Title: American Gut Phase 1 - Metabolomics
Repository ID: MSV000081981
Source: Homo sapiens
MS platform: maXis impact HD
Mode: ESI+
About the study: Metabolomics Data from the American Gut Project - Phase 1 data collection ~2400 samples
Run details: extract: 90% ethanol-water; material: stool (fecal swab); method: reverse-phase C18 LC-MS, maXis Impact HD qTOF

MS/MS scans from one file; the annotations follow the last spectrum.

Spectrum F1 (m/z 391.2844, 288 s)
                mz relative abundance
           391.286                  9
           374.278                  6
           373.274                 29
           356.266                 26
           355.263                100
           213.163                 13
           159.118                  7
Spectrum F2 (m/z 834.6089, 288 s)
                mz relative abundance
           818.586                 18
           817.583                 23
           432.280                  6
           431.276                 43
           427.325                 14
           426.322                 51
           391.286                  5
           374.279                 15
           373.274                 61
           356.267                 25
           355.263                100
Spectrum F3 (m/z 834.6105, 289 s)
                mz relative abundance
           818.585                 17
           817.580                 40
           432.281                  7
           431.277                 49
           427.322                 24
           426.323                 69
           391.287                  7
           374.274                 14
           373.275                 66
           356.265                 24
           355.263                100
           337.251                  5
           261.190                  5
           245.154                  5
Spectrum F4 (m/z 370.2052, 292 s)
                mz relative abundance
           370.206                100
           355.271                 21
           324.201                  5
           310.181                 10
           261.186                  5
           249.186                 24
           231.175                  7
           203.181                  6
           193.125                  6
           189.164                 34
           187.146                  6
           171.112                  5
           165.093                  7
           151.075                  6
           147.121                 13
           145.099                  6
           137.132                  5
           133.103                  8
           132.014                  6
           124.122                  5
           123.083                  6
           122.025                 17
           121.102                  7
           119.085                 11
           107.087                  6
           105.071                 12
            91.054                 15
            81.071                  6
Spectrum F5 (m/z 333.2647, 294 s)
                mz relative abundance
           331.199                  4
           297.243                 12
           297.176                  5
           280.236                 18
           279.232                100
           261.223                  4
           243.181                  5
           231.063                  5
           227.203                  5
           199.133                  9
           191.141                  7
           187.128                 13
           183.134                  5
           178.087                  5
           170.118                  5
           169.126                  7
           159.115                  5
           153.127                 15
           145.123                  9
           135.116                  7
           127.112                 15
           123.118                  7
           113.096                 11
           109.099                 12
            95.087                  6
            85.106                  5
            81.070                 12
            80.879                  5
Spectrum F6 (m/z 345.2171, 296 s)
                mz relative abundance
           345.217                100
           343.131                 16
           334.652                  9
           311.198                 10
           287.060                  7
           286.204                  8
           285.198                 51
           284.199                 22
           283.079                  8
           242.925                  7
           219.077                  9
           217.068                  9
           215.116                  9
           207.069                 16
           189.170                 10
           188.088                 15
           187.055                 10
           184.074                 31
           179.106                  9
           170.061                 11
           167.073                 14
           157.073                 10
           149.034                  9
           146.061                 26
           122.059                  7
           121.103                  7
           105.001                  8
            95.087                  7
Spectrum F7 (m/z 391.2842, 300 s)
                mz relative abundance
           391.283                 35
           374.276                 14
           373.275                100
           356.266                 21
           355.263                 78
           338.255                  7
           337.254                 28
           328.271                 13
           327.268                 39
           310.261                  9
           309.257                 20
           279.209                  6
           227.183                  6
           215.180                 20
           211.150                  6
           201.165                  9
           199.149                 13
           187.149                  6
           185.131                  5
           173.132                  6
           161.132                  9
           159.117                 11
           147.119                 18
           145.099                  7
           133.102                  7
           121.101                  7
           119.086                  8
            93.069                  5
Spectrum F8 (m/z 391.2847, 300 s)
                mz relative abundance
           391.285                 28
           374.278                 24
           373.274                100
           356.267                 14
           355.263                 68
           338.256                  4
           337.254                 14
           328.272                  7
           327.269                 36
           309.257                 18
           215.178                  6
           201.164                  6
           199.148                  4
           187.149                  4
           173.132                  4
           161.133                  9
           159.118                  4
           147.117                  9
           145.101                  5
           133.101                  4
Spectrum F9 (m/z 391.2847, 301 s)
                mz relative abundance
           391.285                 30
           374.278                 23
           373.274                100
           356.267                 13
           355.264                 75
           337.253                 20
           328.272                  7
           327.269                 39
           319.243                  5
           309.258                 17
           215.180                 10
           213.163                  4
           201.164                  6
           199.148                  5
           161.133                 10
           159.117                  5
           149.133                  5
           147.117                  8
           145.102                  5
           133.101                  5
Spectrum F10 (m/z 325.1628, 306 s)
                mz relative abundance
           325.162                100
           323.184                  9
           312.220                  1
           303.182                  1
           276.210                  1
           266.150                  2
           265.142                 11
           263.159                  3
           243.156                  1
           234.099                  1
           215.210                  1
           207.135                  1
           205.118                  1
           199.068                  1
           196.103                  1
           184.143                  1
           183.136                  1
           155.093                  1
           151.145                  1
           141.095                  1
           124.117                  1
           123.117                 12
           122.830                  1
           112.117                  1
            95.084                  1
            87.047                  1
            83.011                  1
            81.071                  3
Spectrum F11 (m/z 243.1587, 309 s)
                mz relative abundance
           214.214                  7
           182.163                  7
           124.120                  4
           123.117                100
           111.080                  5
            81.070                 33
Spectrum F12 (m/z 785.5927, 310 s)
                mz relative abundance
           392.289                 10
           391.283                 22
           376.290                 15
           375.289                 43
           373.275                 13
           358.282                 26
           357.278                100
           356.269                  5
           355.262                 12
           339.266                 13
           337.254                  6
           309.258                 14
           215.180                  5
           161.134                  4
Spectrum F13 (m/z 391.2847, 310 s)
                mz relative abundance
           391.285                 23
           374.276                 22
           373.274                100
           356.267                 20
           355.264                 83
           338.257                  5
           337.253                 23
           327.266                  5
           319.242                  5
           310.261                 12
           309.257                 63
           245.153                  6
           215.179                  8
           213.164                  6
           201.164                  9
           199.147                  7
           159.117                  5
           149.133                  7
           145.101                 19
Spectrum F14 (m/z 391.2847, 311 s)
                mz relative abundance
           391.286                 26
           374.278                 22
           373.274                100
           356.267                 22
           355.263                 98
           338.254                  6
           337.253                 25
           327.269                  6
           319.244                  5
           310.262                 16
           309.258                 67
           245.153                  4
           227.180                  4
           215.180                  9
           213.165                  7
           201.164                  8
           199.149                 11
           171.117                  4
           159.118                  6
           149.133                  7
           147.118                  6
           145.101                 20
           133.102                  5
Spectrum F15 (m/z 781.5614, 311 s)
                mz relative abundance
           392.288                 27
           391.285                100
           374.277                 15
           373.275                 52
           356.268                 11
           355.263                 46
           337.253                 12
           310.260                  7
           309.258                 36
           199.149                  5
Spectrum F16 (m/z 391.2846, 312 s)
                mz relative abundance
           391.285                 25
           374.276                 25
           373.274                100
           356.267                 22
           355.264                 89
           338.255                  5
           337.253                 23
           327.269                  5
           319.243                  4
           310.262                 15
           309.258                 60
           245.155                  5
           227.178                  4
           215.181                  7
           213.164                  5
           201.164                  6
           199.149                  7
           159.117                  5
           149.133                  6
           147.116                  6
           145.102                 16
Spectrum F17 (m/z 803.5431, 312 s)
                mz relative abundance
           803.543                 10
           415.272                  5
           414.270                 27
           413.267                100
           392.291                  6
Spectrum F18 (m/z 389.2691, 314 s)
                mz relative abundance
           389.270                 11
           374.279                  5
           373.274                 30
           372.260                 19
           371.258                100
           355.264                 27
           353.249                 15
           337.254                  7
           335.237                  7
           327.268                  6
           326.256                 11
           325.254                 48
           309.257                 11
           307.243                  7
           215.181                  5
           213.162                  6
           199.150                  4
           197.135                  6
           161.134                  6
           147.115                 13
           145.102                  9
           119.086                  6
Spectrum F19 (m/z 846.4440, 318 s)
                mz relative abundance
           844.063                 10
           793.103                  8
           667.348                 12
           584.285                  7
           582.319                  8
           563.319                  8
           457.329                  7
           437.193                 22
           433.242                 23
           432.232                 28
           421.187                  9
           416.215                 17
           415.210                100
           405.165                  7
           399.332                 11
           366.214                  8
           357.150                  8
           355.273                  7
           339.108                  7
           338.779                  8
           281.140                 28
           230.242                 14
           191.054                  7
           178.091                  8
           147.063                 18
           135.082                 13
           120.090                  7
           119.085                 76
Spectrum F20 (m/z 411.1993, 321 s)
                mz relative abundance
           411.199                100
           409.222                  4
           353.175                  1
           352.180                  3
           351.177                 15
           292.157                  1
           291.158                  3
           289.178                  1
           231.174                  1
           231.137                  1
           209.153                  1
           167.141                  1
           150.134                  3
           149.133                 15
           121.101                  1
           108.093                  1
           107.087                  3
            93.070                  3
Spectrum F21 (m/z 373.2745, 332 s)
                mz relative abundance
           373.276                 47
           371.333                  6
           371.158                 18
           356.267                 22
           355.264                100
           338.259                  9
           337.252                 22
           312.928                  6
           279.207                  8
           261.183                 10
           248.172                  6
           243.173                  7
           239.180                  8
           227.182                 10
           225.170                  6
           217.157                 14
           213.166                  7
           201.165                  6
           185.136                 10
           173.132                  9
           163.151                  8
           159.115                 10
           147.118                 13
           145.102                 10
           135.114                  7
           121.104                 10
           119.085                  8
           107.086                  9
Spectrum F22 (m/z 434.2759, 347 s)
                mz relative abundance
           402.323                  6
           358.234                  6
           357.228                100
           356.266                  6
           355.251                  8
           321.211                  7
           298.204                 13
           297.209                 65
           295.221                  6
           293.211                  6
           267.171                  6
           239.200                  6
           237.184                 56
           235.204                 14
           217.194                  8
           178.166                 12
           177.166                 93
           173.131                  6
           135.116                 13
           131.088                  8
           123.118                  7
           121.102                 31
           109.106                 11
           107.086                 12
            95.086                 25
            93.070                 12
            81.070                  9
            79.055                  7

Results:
F1 (391.2844): The ion is C24H39O4+. Likely class: Steroids and steroid derivatives.
Fragment ions: 213.163 = C16H21+ (loss of C8H18O4); 355.263 = C24H35O2+ (loss of 2 H2O); 373.274 = C24H37O3+ (loss of H2O); 391.286 = C24H39O4+ precursor
F2 (834.6089): The ion is C48H84NO10+. Likely class: Steroids and steroid derivatives.
Fragment ions: 355.263 = C24H35O2+; 373.274 = C24H37O3+; 391.286 = C24H39O4+; 426.322 = C24H44NO5+; 431.276 = C33H35+; 817.583 = C48H81O10+ (loss of NH3)
F3 (834.6105): The ion is C48H84NO10+. Likely class: Steroids and steroid derivatives.
Fragment ions: 245.154 = C16H21O2+; 355.263 = C24H35O2+; 373.275 = C24H37O3+; 426.323 = C24H44NO5+; 427.322 = C28H43O3+; 817.580 = C48H81O10+ (loss of NH3)
F4 (370.2052): The ion is C19H32NO4S+.
Fragment ions: 81.071 = C6H9+; 91.054 = C7H7+; 105.071 = C8H9+; 119.085 = C9H11+; 121.102 = C9H13+; 137.132 = C10H17+; 147.121 = C8H19S+; 151.075 = C9H11O2+; 189.164 = C14H21+ (loss of C5H11NO4S); 193.125 = C9H21O2S+ (loss of C10H11NO2); 231.175 = C16H23O+ (loss of C3H9NO3S); 249.186 = C16H25O2+ (loss of C3H7NO2S); 261.186 = C17H25O2+ (loss of C2H7NO2S); 324.201 = C18H30NO2S+ (loss of CH2O2); 370.206 = C19H32NO4S+ precursor
F5 (333.2647): C18H37O5+; most likely C18H36O5 as [M+H]+. No structure assigned. Likely class: Fatty Acyls.
Fragment ions: 81.070 = C6H9+; 113.096 = C7H13O+; 127.112 = C8H15O+; 135.116 = C10H15+ (loss of C8H22O5); 145.123 = C8H17O2+ (loss of C10H20O3); 153.127 = C10H17O+ (loss of C8H20O4); 279.232 = C18H31O2+ (loss of 3 H2O); 297.243 = C18H33O3+ (loss of 2 H2O)
Possible structures for C18H36O5 [M+H]+ (probability): 10,11,12-trihydroxyoctadecanoic acid, CCCCCCC(O)C(O)C(O)CCCCCCCCC(=O)O: 0.09; 9,11,12-trihydroxyoctadecanoic acid, CCCCCCC(O)C(O)CC(O)CCCCCCCC(=O)O: 0.04; 9,10,12-trihydroxyoctadecanoic acid, CCCCCCC(O)CC(O)C(O)CCCCCCCC(=O)O: 0.04; Isophloionolic acid, O=C(O)CCCCCCCC(O)C(O)CCCCCCCCO: 0.03; not listed: 0.80
F6 (345.2171): No annotation.
F7 (391.2842): [M+H]+ of C24H38O4. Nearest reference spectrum 12-Ketolithocholic acid, CC(CCC(=O)O)C1CCC2C3CCC4CC(O)CCC4(C)C3CC(=O)C12C; the fit is partial, so an isomer is as likely. Class: Lipids and lipid-like molecules / Steroids and steroid derivatives.
Fragment ions: 119.086 = C9H11+; 121.101 = C9H13+; 159.117 = C12H15+; 173.132 = C13H17+; 199.149 = C15H19+ (loss of C9H20O4); 215.180 = C16H23+ (loss of C8H16O4); 309.257 = C23H33+ (loss of CH6O4); 327.268 = C23H35O+ (loss of CH2O2 + H2O); 337.254 = C24H33O+ (loss of 3 H2O); 355.263 = C24H35O2+ (loss of 2 H2O); 373.275 = C24H37O3+ (loss of H2O); 391.283 = C24H39O4+ precursor
F8 (391.2847): Level 3: C24H38O4 | [M+H]+ | 12-Ketolithocholic acid or isomer | CC(CCC(=O)O)C1CCC2C3CCC4CC(O)CCC4(C)C3CC(=O)C12C. Belongs to Lipids and lipid-like molecules / Steroids and steroid derivatives.
Fragment ions: 133.101 = C10H13+; 145.101 = C11H13+; 147.117 = C11H15+; 159.118 = C12H15+; 161.133 = C12H17+; 173.132 = C13H17+; 187.149 = C14H19+; 199.148 = C15H19+ (loss of C9H20O4); 201.164 = C15H21+ (loss of C9H18O4); 309.257 = C23H33+ (loss of CH6O4); 327.269 = C23H35O+ (loss of CH2O2 + H2O); 337.254 = C24H33O+ (loss of 3 H2O); 355.263 = C24H35O2+ (loss of 2 H2O); 373.274 = C24H37O3+ (loss of H2O); 391.285 = C24H39O4+ precursor
F9 (391.2847): C24H38O4, [M+H]+: 12-Ketolithocholic acid or an isomer (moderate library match). CC(CCC(=O)O)C1CCC2C3CCC4CC(O)CCC4(C)C3CC(=O)C12C. (Lipids and lipid-like molecules / Steroids and steroid derivatives).
Fragment ions: 133.101 = C10H13+; 145.102 = C11H13+; 147.117 = C11H15+; 149.133 = C11H17+; 159.117 = C12H15+; 161.133 = C12H17+; 199.148 = C15H19+ (loss of C9H20O4); 201.164 = C15H21+ (loss of C9H18O4); 215.180 = C16H23+ (loss of C8H16O4); 309.258 = C23H33+ (loss of CH6O4); 319.243 = C24H31+ (loss of H8O4); 327.269 = C23H35O+ (loss of CH2O2 + H2O); 337.253 = C24H33O+ (loss of 3 H2O); 355.264 = C24H35O2+ (loss of 2 H2O); 373.274 = C24H37O3+ (loss of H2O); 391.285 = C24H39O4+ precursor
F10 (325.1628): C15H26NaO6+; most likely C15H26O6 as [M+Na]+. No structure assigned.
Fragment ions: 81.071 = C6H9+; 83.011 = C2H4NaO2+; 123.117 = C9H15+; 183.136 = C9H20NaO2+ (loss of C6H6O4); 207.135 = C11H20NaO2+ (loss of C4H6O4); 243.156 = C11H24NaO4+ (loss of C4H2O2); 265.142 = C13H22NaO4+ (loss of C2H4O2); 325.162 = C15H26NaO6+ precursor
Possible structures for C15H26O6 [M+Na]+ (probability): 2,2-bis(acetyloxymethyl)heptyl acetate, CCCCCC(COC(C)=O)(COC(C)=O)COC(C)=O: 0.08; (3,6-diacetyloxy-2,4-dimethylheptyl) acetate, CC(=O)OCC(C)C(OC(C)=O)C(C)CC(C)OC(C)=O: 0.08; not listed: 0.84
F11 (243.1587): C13H23O4+; most likely C13H22O4 as [M+H]+. No structure assigned.
Fragment ions: 81.070 = C6H9+ (loss of C7H14O4); 111.080 = C7H11O+ (loss of C6H12O3); 123.117 = C9H15+ (loss of C4H8O4)
F12 (785.5927): The ion is C48H81O8+. Likely class: Steroids and steroid derivatives.
Fragment ions: 215.180 = C16H23+; 309.258 = C23H33+; 337.254 = C24H33O+; 355.262 = C24H35O2+; 357.278 = C24H37O2+; 373.275 = C24H37O3+; 375.289 = C24H39O3+; 391.283 = C24H39O4+
F13 (391.2847): Level 2: 12-Ketolithocholic acid | C24H38O4 | [M+H]+ | CC(CCC(=O)O)C1CCC2C3CCC4CC(O)CCC4(C)C3CC(=O)C12C. (Steroids and steroid derivatives) May be an in-source fragment of F12.
Fragment ions: 145.101 = C11H13+; 149.133 = C11H17+; 201.164 = C15H21+ (loss of C9H18O4); 213.164 = C16H21+ (loss of C8H18O4); 215.179 = C16H23+ (loss of C8H16O4); 309.257 = C23H33+ (loss of CH6O4); 319.242 = C24H31+ (loss of H8O4); 337.253 = C24H33O+ (loss of 3 H2O); 355.264 = C24H35O2+ (loss of 2 H2O); 373.274 = C24H37O3+ (loss of H2O); 391.285 = C24H39O4+ precursor
F14 (391.2847): C24H38O4, seen as [M+H]+. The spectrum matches 12-Ketolithocholic acid, C1(O)CCC2(C)C(CCC3C2CC(=O)C2(C)C(C(C)CCC(=O)O)CCC32)C1 (MSI level 2). (Steroids and steroid derivatives) May be an in-source fragment of F12.
Fragment ions: 145.101 = C11H13+; 149.133 = C11H17+; 199.149 = C15H19+ (loss of C9H20O4); 201.164 = C15H21+ (loss of C9H18O4); 213.165 = C16H21+ (loss of C8H18O4); 215.180 = C16H23+ (loss of C8H16O4); 227.180 = C17H23+ (loss of C7H16O4); 309.258 = C23H33+ (loss of CH6O4); 327.269 = C23H35O+ (loss of CH2O2 + H2O); 337.253 = C24H33O+ (loss of 3 H2O); 355.263 = C24H35O2+ (loss of 2 H2O); 373.274 = C24H37O3+ (loss of H2O); 391.286 = C24H39O4+ precursor
F15 (781.5614): The ion is C48H77O8+. Likely class: Steroids and steroid derivatives.
Fragment ions: 199.149 = C15H19+; 309.258 = C23H33+; 337.253 = C24H33O+; 355.263 = C24H35O2+; 373.275 = C24H37O3+; 391.285 = C24H39O4+
F16 (391.2846): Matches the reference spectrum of 12-Ketolithocholic acid. Formula C24H38O4, ion [M+H]+, structure CC(CCC(=O)O)C1CCC2C3CCC4CC(O)CCC4(C)C3CC(=O)C12C. Class: Steroids and steroid derivatives. Possibly an in-source product of F12.
Fragment ions: 145.102 = C11H13+; 149.133 = C11H17+; 201.164 = C15H21+ (loss of C9H18O4); 213.164 = C16H21+ (loss of C8H18O4); 245.155 = C16H21O2+ (loss of C8H18O2); 309.258 = C23H33+ (loss of CH6O4); 319.243 = C24H31+ (loss of H8O4); 327.269 = C23H35O+ (loss of CH2O2 + H2O); 337.253 = C24H33O+ (loss of 3 H2O); 355.264 = C24H35O2+ (loss of 2 H2O); 373.274 = C24H37O3+ (loss of H2O); 391.285 = C24H39O4+ precursor
F17 (803.5431): The ion is C48H76NaO8+. Likely class: Steroids and steroid derivatives.
Fragment ions: 413.267 = C24H38NaO4+; 803.543 = C48H76NaO8+ precursor
F18 (389.2691): The ion is C24H37O4+. Likely class: Steroids and steroid derivatives.
Fragment ions: 119.086 = C9H11+; 145.102 = C11H13+; 307.243 = C23H31+ (loss of CH6O4); 309.257 = C23H33+ (loss of CH4O4); 325.254 = C23H33O+ (loss of CH2O2 + H2O); 327.268 = C23H35O+ (loss of CH2O3); 335.237 = C24H31O+ (loss of 3 H2O); 353.249 = C24H33O2+ (loss of 2 H2O); 371.258 = C24H35O3+ (loss of H2O); 389.270 = C24H37O4+ precursor
F19 (846.4440): Not annotated.
F20 (411.1993): C19H32NaO8+; most likely C19H32O8 as [M+Na]+. No structure assigned. Likely class: Carboxylic acids and derivatives.
Fragment ions: 93.070 = C7H9+; 121.101 = C9H13+; 149.133 = C11H17+; 167.141 = C9H20NaO+; 209.153 = C13H21O2+; 231.137 = C13H20NaO2+ (loss of C6H12O6); 231.174 = C16H23O+ (loss of C3H9NaO7); 289.178 = C16H26NaO3+ (loss of C3H6O5); 291.158 = C15H24NaO4+ (loss of C4H8O4); 351.177 = C17H28NaO6+ (loss of C2H4O2); 411.199 = C19H32NaO8+ precursor
F21 (373.2745): The ion is C24H37O3+. Likely class: Steroids and steroid derivatives.
Fragment ions: 107.086 = C8H11+; 173.132 = C13H17+; 201.165 = C15H21+ (loss of C9H16O3); 239.180 = C18H23+ (loss of C6H14O3); 337.252 = C24H33O+ (loss of 2 H2O); 355.264 = C24H35O2+ (loss of H2O); 373.276 = C24H37O3+ precursor
F22 (434.2759): The ion is C21H40NO8+. Likely class: Carboxylic acids and derivatives.
Fragment ions: 79.055 = C6H7+; 81.070 = C6H9+; 93.070 = C7H9+; 95.086 = C7H11+; 107.086 = C8H11+; 121.102 = C9H13+; 237.184 = C15H25O2+ (loss of C6H15NO6); 293.211 = C18H29O3+ (loss of C3H11NO5); 297.209 = C20H27NO+•; 357.228 = C19H33O6+ (loss of C2H7NO2)
